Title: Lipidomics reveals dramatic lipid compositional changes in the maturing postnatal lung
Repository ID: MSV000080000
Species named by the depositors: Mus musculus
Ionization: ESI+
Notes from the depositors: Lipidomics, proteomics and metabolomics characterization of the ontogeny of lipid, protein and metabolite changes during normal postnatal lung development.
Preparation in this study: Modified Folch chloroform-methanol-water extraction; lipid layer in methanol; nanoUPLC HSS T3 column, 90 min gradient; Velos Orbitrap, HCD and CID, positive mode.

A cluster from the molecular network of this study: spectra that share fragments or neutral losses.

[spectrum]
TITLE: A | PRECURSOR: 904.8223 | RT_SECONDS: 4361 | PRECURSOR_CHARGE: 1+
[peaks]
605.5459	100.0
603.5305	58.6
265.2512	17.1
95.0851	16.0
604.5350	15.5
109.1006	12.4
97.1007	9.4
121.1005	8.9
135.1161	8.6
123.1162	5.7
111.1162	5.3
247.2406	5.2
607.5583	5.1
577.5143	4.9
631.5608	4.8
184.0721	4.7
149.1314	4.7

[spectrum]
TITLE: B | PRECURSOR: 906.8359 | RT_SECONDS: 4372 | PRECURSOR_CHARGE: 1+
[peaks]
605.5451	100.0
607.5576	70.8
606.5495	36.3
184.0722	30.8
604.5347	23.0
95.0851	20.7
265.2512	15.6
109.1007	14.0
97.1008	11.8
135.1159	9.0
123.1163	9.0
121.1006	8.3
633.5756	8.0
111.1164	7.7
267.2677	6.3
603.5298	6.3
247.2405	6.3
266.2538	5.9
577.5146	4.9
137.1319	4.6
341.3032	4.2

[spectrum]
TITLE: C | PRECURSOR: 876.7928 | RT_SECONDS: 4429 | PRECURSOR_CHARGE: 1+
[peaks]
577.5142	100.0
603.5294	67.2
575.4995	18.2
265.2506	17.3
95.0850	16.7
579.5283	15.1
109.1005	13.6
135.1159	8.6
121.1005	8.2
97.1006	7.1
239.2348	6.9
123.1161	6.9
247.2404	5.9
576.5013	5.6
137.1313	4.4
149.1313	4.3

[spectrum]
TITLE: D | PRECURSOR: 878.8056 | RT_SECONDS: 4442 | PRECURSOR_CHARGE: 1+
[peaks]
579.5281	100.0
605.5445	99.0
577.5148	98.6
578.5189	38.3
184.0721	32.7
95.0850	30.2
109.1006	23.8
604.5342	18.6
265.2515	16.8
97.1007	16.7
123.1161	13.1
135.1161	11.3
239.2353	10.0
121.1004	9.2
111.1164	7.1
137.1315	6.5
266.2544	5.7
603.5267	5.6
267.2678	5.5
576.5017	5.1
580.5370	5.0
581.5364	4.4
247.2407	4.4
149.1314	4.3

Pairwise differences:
B = D +C2H4 (28.0303)
D = C +H2 (2.0128)
A = D +C2H2 (26.0167)

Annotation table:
D: Lipid: TG 52:1 (C55H104O6, [M+NH4]+).
B: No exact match. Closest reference: TG 54:2 ([M+NH4]+ 904.8328), shifted by +2.0157 (+H2). Ion C57H112NO6+, neutral C57H108O6. The scaffold is a hypothesis.
C: [M+NH4]+ of TG 52:2, C55H102O6 (rule-based lipid annotation).
A: Lipid: TG 54:2 (C57H106O6, [M+NH4]+).
